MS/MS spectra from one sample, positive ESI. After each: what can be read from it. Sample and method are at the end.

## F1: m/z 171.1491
55.0550 20
62.9826 12
71.0498 14
72.0450 103 C3H6NO+ (loss of C6H13N)
72.0814 54 C4H10N+ (loss of C5H9NO)
83.0860 51 C6H11+ (loss of C3H8N2O)
88.9530 42
89.0714 174 C3H9N2O+ (loss of C6H10)
90.9037 52
100.1124 999 C6H14N+ (loss of C3H5NO)
101.1155 70
109.1013 34
128.1436 98 C8H18N+ (loss of HNCO)
130.0166 18
130.0610 24
130.9663 25
131.9297 116
142.1465 54
148.0272 28
148.9769 41
149.9403 149
171.1490 199 C9H19N2O+ precursor
What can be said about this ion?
Ion C9H19N2O+, likely [M+H]+ of C9H18N2O; structure open. Retention time: 5.4 min.
Structure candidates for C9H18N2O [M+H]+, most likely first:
2-amino-N-cyclohexylpropanamide, CC(N)C(=O)NC1CCCCC1, p=0.21
something else, p=0.79

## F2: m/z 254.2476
55.0550 92 C4H7+
57.0706 155 C4H9+
60.0451 141 C2H6NO+
67.0549 60 C5H7+
69.0705 362 C5H9+
71.0860 71 C5H11+
80.9484 152
82.9453 67
83.0860 244 C6H11+
85.1016 46 C6H13+
90.9771 56
95.0860 60 C7H11+
95.9905 42
97.1015 169 C7H13+
105.0701 63 C8H9+
111.1169 93 C8H15+
128.9535 185
182.9728 48
212.2369 377 C14H30N+ (loss of C2H2O)
231.7917 47
254.2474 999 C16H32NO+ precursor
What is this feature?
The ion is C16H32NO+. Retention time: 4.4 min.
Structure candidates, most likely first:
N-[(Z)-tetradec-9-enyl]acetamide, CCCCC=CCCCCCCCCNC(C)=O as [M+H]+, p=0.12
N-(3-hydroxytetradecan-2-yl)acetamide, CCCCCCCCCCCC(O)C(C)NC(C)=O as [M+H-H2O]+, p=0.07
something else, p=0.81

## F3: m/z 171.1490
55.0550 42 C4H7+
61.9096 14
64.9869 15
72.0450 135 C3H6NO+ (loss of C6H13N)
72.0814 33
83.0860 54 C6H11+ (loss of C3H8N2O)
83.9981 16
88.9529 55
89.0714 187 C3H9N2O+ (loss of C6H10)
90.9036 72
100.1124 999 C6H14N+ (loss of C3H5NO)
101.1158 60
107.9506 19
109.1012 23
128.1434 85 C8H18N+ (loss of HNCO)
130.0610 56
130.9665 25
131.9298 73
148.9767 36
149.9402 190
171.1489 278 C9H19N2O+ precursor
Which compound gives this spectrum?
Ion C9H19N2O+, likely [M+H]+ of C9H18N2O; structure open. Retention time: 5.8 min.
Structure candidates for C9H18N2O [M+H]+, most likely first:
2-amino-N-cyclohexylpropanamide, CC(N)C(=O)NC1CCCCC1, p=0.21
something else, p=0.79

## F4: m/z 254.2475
55.0550 60 C4H7+
57.0706 178 C4H9+
60.0450 172 C2H6NO+
69.0706 312 C5H9+
71.0860 134 C5H11+
80.9483 78
83.0860 183 C6H11+
85.1017 66 C6H13+
90.9769 133
94.9628 67
95.0857 94 C7H11+
95.1110 63
97.1015 243 C7H13+
109.1014 80 C8H13+
111.1171 117 C8H15+
125.1325 105 C9H17+
128.9534 101
160.2024 66
196.2247 67
212.2370 422 C14H30N+ (loss of C2H2O)
213.2404 131
254.2474 999 C16H32NO+ precursor
What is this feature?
The ion is C16H32NO+. Retention time: 6.1 min.
Structure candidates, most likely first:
N-[(Z)-tetradec-9-enyl]acetamide, CCCCC=CCCCCCCCCNC(C)=O as [M+H]+, p=0.12
N-(3-hydroxytetradecan-2-yl)acetamide, CCCCCCCCCCCC(O)C(C)NC(C)=O as [M+H-H2O]+, p=0.07
something else, p=0.81

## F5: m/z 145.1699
58.0659 55 C3H8N+ (loss of C5H13N)
62.9296 41
71.0497 40
72.0814 79 C4H10N+ (loss of C4H11N)
84.9601 108
97.0081 29
100.0760 35
100.1124 999 C6H14N+ (loss of C2H7N)
101.1158 76
102.9706 25
103.9558 66
105.9539 26
110.0599 28
115.1186 25
118.0350 25
121.9663 381
122.0195 109
123.9644 130
128.0707 35
129.0546 25
135.0075 28
145.1701 44 C8H21N2+ precursor
Annotation?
Ion C8H21N2+, likely [M+H]+ of C8H20N2; structure open. Retention time: 2.8 min.
Structure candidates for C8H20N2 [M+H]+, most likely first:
N,N'-diethylbutane-1,4-diamine, CCNCCCCNCC, p=0.27
something else, p=0.73

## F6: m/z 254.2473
55.0551 97 C4H7+
57.0707 157 C4H9+
60.0452 186 C2H6NO+
69.0705 317 C5H9+
74.9064 55
83.0861 203 C6H11+
85.1016 98 C6H13+
90.9770 74
95.0861 77 C7H11+
97.1015 270 C7H13+
111.1170 116 C8H15+
118.9716 65
120.9293 46
120.9634 50
125.1325 64 C9H17+
125.8863 67
128.9539 91
177.8090 56
212.2372 370 C14H30N+ (loss of C2H2O)
254.2474 999 C16H32NO+ precursor
What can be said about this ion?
The ion is C16H32NO+. Retention time: 6.3 min.
Structure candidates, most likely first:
N-[(Z)-tetradec-9-enyl]acetamide, CCCCC=CCCCCCCCCNC(C)=O as [M+H]+, p=0.12
N-(3-hydroxytetradecan-2-yl)acetamide, CCCCCCCCCCCC(O)C(C)NC(C)=O as [M+H-H2O]+, p=0.07
something else, p=0.81

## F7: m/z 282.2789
55.0550 92 C4H7+
57.0706 201 C4H9+
60.0451 140 C2H6NO+
69.0705 294 C5H9+
71.0861 126 C5H11+
80.9484 156
82.9455 70
83.0860 320 C6H11+
85.1016 72 C6H13+
90.9771 65
95.0857 92 C7H11+
97.1015 234 C7H13+
111.1172 168 C8H15+
113.0967 70 C7H13O+
114.9615 104
127.9487 64
240.2685 288 C16H34N+ (loss of C2H2O)
282.2788 999 C18H36NO+ precursor
What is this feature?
The ion is C18H36NO+. Retention time: 5.5 min.
Structure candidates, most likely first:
N-[(E)-hexadec-2-enyl]acetamide, CCCCCCCCCCCCCC=CCNC(C)=O as [M+H]+, p=0.44
N-[(2S,3R)-3-hydroxyhexadecan-2-yl]acetamide, CCCCCCCCCCCCCC(O)C(C)NC(C)=O as [M+H-H2O]+, p=0.08
something else, p=0.48

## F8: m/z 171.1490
55.0550 30
59.0078 20
67.0549 18
72.0450 139 C3H6NO+ (loss of C6H13N)
72.0814 47 C4H10N+ (loss of C5H9NO)
83.0859 32
88.9533 25
89.0714 260 C3H9N2O+ (loss of C6H10)
90.9037 84
100.1124 999 C6H14N+ (loss of C3H5NO)
101.1157 77
109.1014 56 C8H13+ (loss of CH6N2O)
128.1434 81 C8H18N+ (loss of HNCO)
130.0611 76
130.9663 30
131.9297 115
149.9401 265
171.1489 290 C9H19N2O+ precursor
Identity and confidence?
Ion C9H19N2O+, likely [M+H]+ of C9H18N2O; structure open. Retention time: 6.1 min.
Structure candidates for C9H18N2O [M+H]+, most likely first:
2-amino-N-cyclohexylpropanamide, CC(N)C(=O)NC1CCCCC1, p=0.21
something else, p=0.79

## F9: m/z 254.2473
55.0550 105 C4H7+
57.0706 204 C4H9+
60.0451 281 C2H6NO+
69.0705 260 C5H9+
70.9120 63
78.9508 69
80.9484 192
82.9268 62
82.9454 131
83.0735 74
83.0861 318 C6H11+
85.1016 102 C6H13+
97.1016 283 C7H13+
99.0809 85 C6H11O+
115.9212 80
128.9535 233
212.2369 293 C14H30N+ (loss of C2H2O)
254.2475 999 C16H32NO+ precursor
Which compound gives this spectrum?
The ion is C16H32NO+. Retention time: 5.1 min.
Structure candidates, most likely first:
N-[(Z)-tetradec-9-enyl]acetamide, CCCCC=CCCCCCCCCNC(C)=O as [M+H]+, p=0.12
N-(3-hydroxytetradecan-2-yl)acetamide, CCCCCCCCCCCC(O)C(C)NC(C)=O as [M+H-H2O]+, p=0.07
something else, p=0.81

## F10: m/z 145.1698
55.0549 34
62.9297 40
72.0813 55 C4H10N+ (loss of C4H11N)
83.0496 63
84.9601 198
85.0289 47
85.9635 35
99.0443 64
100.0760 78
100.1124 999 C6H14N+ (loss of C2H7N)
101.1156 96
103.9558 42
110.0601 35
115.0391 108
118.0350 62
118.0653 42
118.9675 53
121.9662 274
122.0193 212
123.9643 61
128.0193 110
128.0706 54
What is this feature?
Ion C8H21N2+, likely [M+H]+ of C8H20N2; structure open. Likely class: Organonitrogen compounds. Retention time: 1.9 min.

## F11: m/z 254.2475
50.0665 58
55.0550 117 C4H7+
57.0706 166 C4H9+
60.0451 191 C2H6NO+
69.0705 484 C5H9+
71.0862 115 C5H11+
79.9692 72
81.0706 92 C6H9+
81.9485 75
82.9453 96
83.0860 400 C6H11+
90.9771 74
95.0860 209 C7H11+
97.1016 268 C7H13+
111.1170 107 C8H15+
125.1322 94 C9H17+
128.9535 252
166.1404 71
212.2372 391 C14H30N+ (loss of C2H2O)
234.1992 80
241.1940 77
254.2474 999 C16H32NO+ precursor
Identity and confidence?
The ion is C16H32NO+. Retention time: 5.6 min.
Structure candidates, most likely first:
N-[(Z)-tetradec-9-enyl]acetamide, CCCCC=CCCCCCCCCNC(C)=O as [M+H]+, p=0.12
N-(3-hydroxytetradecan-2-yl)acetamide, CCCCCCCCCCCC(O)C(C)NC(C)=O as [M+H-H2O]+, p=0.07
something else, p=0.81

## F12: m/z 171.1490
55.9838 18
58.0659 30
72.0450 122 C3H6NO+ (loss of C6H13N)
72.0813 27
83.0861 50 C6H11+ (loss of C3H8N2O)
86.0970 26
89.0714 291 C3H9N2O+ (loss of C6H10)
90.9036 137
100.1124 999 C6H14N+ (loss of C3H5NO)
101.1157 62
104.0824 21
109.1014 31
128.1433 82 C8H18N+ (loss of HNCO)
130.0611 98
131.9297 241
137.0599 19
149.9402 426
167.9508 33
171.1488 211 C9H19N2O+ precursor
Best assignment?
Ion C9H19N2O+, likely [M+H]+ of C9H18N2O; structure open. Retention time: 6.5 min.
Structure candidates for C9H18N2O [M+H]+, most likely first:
2-amino-N-cyclohexylpropanamide, CC(N)C(=O)NC1CCCCC1, p=0.21
something else, p=0.79

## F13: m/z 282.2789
55.0550 164 C4H7+
57.0706 293 C4H9+
60.0451 242 C2H6NO+
69.0705 425 C5H9+
71.0862 166 C5H11+
80.9485 101
83.0860 359 C6H11+
85.1017 120 C6H13+
90.9770 55
95.0860 86 C7H11+
97.1015 302 C7H13+
109.1014 94 C8H13+
109.9662 58
111.1170 167 C8H15+
121.1013 77 C9H13+
126.8881 60
200.2004 86 C12H26NO+ (loss of C6H10)
236.0127 54
240.2682 347 C16H34N+ (loss of C2H2O)
241.2714 73
242.9184 65
282.2786 999 C18H36NO+ precursor
Identity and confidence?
The ion is C18H36NO+. Retention time: 4.9 min.
Structure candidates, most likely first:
N-[(E)-hexadec-2-enyl]acetamide, CCCCCCCCCCCCCC=CCNC(C)=O as [M+H]+, p=0.44
N-[(2S,3R)-3-hydroxyhexadecan-2-yl]acetamide, CCCCCCCCCCCCCC(O)C(C)NC(C)=O as [M+H-H2O]+, p=0.08
something else, p=0.48

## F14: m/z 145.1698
55.0550 30
62.9298 32
72.0814 70 C4H10N+ (loss of C4H11N)
81.0340 39
83.0497 48
84.9601 101
99.0443 30
100.0760 42
100.1124 999 C6H14N+ (loss of C2H7N)
101.1158 87
103.9561 53
111.0444 34
118.0350 43
118.0652 34
118.9675 35
121.9662 199
122.0193 167
123.9644 69
127.1118 47
128.0191 46
128.0708 38
129.0546 31
Identity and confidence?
Ion C8H21N2+, likely [M+H]+ of C8H20N2; structure open. Retention time: 2.3 min.

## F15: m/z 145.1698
58.0659 30
60.0814 28
62.9298 63
71.0498 53
72.0815 47 C4H10N+ (loss of C4H11N)
75.0267 52
81.0339 37
83.0496 35
84.9602 91
85.0289 27
93.0371 88
100.0760 41
100.1124 999 C6H14N+ (loss of C2H7N)
101.1157 68
103.9558 64
110.0603 35
121.9663 228
122.0196 86
123.9645 126
127.1117 56
128.0193 44
128.0707 26
Which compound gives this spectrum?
Ion C8H21N2+, likely [M+H]+ of C8H20N2; structure open. Retention time: 2.6 min.
Structure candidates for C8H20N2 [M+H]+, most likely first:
N,N'-diethylbutane-1,4-diamine, CCNCCCCNCC, p=0.27
something else, p=0.73

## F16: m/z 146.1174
78.9976 30
81.0341 31
83.0498 56 C5H7O+ (loss of C2H9NO)
83.0861 45 C6H11+ (loss of CH5NO2)
84.0449 268 C4H6NO+ (loss of C3H10O)
84.0813 97 C5H10N+ (loss of C2H6O2)
97.0078 142
100.0761 48 C5H10NO+ (loss of C2H6O)
100.1124 999 C6H14N+ (loss of CH2O2)
101.1157 97
102.0554 49 C4H8NO2+ (loss of C3H8)
102.0918 36
118.0353 44
118.9676 39
120.0236 31
123.9647 55
128.0194 76
128.0710 54
128.9714 34
130.0081 83
130.0499 147
130.0864 40 C6H12NO2+ (loss of CH4)
Identity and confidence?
The ion is C7H16NO2+. Retention time: 0.7 min.

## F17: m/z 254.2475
53.9436 44
55.0550 91 C4H7+
57.0706 123 C4H9+
60.0450 244 C2H6NO+
69.0705 456 C5H9+
71.0861 65 C5H11+
72.9943 49
77.0291 53
82.9454 75
83.0861 309 C6H11+
85.1016 79 C6H13+
90.9772 87
95.0859 81 C7H11+
97.1016 211 C7H13+
111.1170 115 C8H15+
118.9714 83
128.9534 121
210.0067 57
212.2368 460 C14H30N+ (loss of C2H2O)
213.2408 72
222.9026 55
254.2474 999 C16H32NO+ precursor
What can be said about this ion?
The ion is C16H32NO+. Retention time: 6.5 min.
Structure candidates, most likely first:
N-[(Z)-tetradec-9-enyl]acetamide, CCCCC=CCCCCCCCCNC(C)=O as [M+H]+, p=0.12
N-(3-hydroxytetradecan-2-yl)acetamide, CCCCCCCCCCCC(O)C(C)NC(C)=O as [M+H-H2O]+, p=0.07
something else, p=0.81

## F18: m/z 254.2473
55.0550 175 C4H7+
57.0706 197 C4H9+
60.0451 293 C2H6NO+
69.0705 317 C5H9+
71.0861 137 C5H11+
80.9483 123
81.0703 97 C6H9+
82.9455 95
83.0860 209 C6H11+
95.0859 66 C7H11+
97.1016 190 C7H13+
111.1170 97 C8H15+
125.1323 76 C9H17+
128.9536 222
133.0863 63
144.1383 138 C8H18NO+
172.1698 71 C10H22NO+ (loss of C6H10)
193.8717 89
212.2370 302 C14H30N+ (loss of C2H2O)
216.9425 75
229.0321 64
254.2476 999 C16H32NO+ precursor
Identity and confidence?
The ion is C16H32NO+. Retention time: 5.8 min.
Structure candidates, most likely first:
N-[(Z)-tetradec-9-enyl]acetamide, CCCCC=CCCCCCCCCNC(C)=O as [M+H]+, p=0.12
N-(3-hydroxytetradecan-2-yl)acetamide, CCCCCCCCCCCC(O)C(C)NC(C)=O as [M+H-H2O]+, p=0.07
something else, p=0.81

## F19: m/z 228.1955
55.0550 136 C4H7+
67.0549 309 C5H7+
69.0705 305 C5H9+
80.9485 120
81.0703 389 C6H9+
83.0859 528 C6H11+
90.9770 346
95.0859 999 C7H11+
97.0650 151 C6H9O+
97.1014 272 C7H13+
107.0857 130 C8H11+
109.1014 727 C8H13+
111.0807 150 C7H11O+
116.9516 119
119.0856 218 C9H11+
123.1169 154 C9H15+
133.1011 277 C10H13+ (loss of C3H13NO2)
147.1165 199 C11H15+ (loss of C2H11NO2)
149.1322 114 C11H17+ (loss of C2H9NO2)
151.1480 114 C11H19+ (loss of C2H7NO2)
175.1480 789 C13H19+ (loss of 2 H2O + NH3)
193.1585 250 C13H21O+ (loss of H2O + NH3)
Which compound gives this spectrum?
The ion is C13H26NO2+. Retention time: 3.9 min.

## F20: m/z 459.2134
58.9511 15
59.0498 66 C3H7O+
80.9483 31
89.0602 34
90.9771 27
93.1143 18
103.0757 23
118.0829 18
128.9536 35
180.0805 28
192.0810 24
205.0810 18
206.0842 31
207.0914 999 C14H11N2+
208.0948 165
225.1233 144 C11H17N2O3+
235.8100 18
255.0560 20
307.3482 17
415.3154 21
424.2700 20
459.2127 54 C25H27N6O3+ precursor
Identity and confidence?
The ion is C25H27N6O3+. Likely class: Benzene and substituted derivatives. Retention time: 3.2 min.

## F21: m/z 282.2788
55.0550 144 C4H7+
57.0706 207 C4H9+
60.0451 136 C2H6NO+
64.9780 68
69.0704 284 C5H9+
71.0861 149 C5H11+
80.9483 78
81.0705 88 C6H9+
83.0860 211 C6H11+
85.1017 92 C6H13+
90.9771 107
95.0860 67 C7H11+
97.1015 236 C7H13+
111.1170 143 C8H15+
115.0857 55
135.1166 67 C10H15+
147.1201 55
200.1099 57
240.2682 236 C16H34N+ (loss of C2H2O)
241.2713 82
265.2151 64
282.2786 999 C18H36NO+ precursor
Best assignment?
The ion is C18H36NO+. Retention time: 5.3 min.
Structure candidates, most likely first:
N-[(E)-hexadec-2-enyl]acetamide, CCCCCCCCCCCCCC=CCNC(C)=O as [M+H]+, p=0.44
N-[(2S,3R)-3-hydroxyhexadecan-2-yl]acetamide, CCCCCCCCCCCCCC(O)C(C)NC(C)=O as [M+H-H2O]+, p=0.08
something else, p=0.48

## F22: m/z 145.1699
55.0550 32
58.0659 55 C3H8N+ (loss of C5H13N)
62.9297 45
71.0497 52
72.0814 85 C4H10N+ (loss of C4H11N)
84.0450 30
84.9602 103
86.0604 23
100.0761 35
100.1124 999 C6H14N+ (loss of C2H7N)
101.1158 80
102.9706 30
103.9559 53
118.0350 43
118.9674 37
121.9662 203
122.0193 106
123.9646 102
127.1119 33
128.0193 53
128.0705 43
145.1698 33 C8H21N2+ precursor
Which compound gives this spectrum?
Ion C8H21N2+, likely [M+H]+ of C8H20N2; structure open. Likely class: Organonitrogen compounds. Retention time: 2.4 min.
Structure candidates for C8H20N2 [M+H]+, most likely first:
N,N'-diethylbutane-1,4-diamine, CCNCCCCNCC, p=0.27
something else, p=0.73

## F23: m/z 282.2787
55.0550 123 C4H7+
57.0706 150 C4H9+
60.0452 131 C2H6NO+
69.0705 363 C5H9+
71.0862 195 C5H11+
80.9484 146
81.0704 71 C6H9+
83.0859 381 C6H11+
83.8996 65
85.1017 71 C6H13+
89.0601 96
90.9771 209
97.1015 230 C7H13+
111.1170 120 C8H15+
133.1008 56 C10H13+
204.2341 58
240.2682 407 C16H34N+ (loss of C2H2O)
248.1651 63
250.8193 78
263.0898 62
264.8734 63
282.2788 999 C18H36NO+ precursor
Which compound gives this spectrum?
The ion is C18H36NO+. Retention time: 6.5 min.
Structure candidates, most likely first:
CCCCCCC=CCCCCCCCCNC(C)=O as [M+H]+ (in silico), p=0.13
N-[(2S,3R)-3-hydroxyhexadecan-2-yl]acetamide, CCCCCCCCCCCCCC(O)C(C)NC(C)=O as [M+H-H2O]+, p=0.08
something else, p=0.79

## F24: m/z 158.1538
55.9352 9
57.0706 86 C4H9+
70.0658 7
72.0814 24 C4H10N+ (loss of C5H10O)
72.9377 6
78.9976 8
90.9480 7
90.9771 80
97.0080 25
98.0968 19 C6H12N+ (loss of C3H8O)
102.0917 386 C5H12NO+ (loss of C4H8)
103.0950 25
106.9922 44
107.9506 6
113.9638 41
116.1071 8
125.0025 44
128.9507 15
131.9744 13
135.9453 7
146.9611 7
158.1538 999 C9H20NO+ precursor
What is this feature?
The ion is C9H20NO+. Retention time: 4.1 min.

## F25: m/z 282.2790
53.0665 50
55.0550 58 C4H7+
57.0706 155 C4H9+
60.0452 110 C2H6NO+
62.9099 55
69.0705 253 C5H9+
71.0862 75 C5H11+
80.9483 151
81.0704 71 C6H9+
82.9454 85
83.0861 210 C6H11+
85.1017 67 C6H13+
90.9771 169
97.1015 120 C7H13+
189.0325 63
213.1896 67
232.1198 62
240.2681 310 C16H34N+ (loss of C2H2O)
282.2786 999 C18H36NO+ precursor
Which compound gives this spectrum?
The ion is C18H36NO+. May be an in-source fragment. Retention time: 5.8 min.

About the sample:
Organism: Homo sapiens
Mass spectrometer: Q Exactive
Material: blood plasma
Project: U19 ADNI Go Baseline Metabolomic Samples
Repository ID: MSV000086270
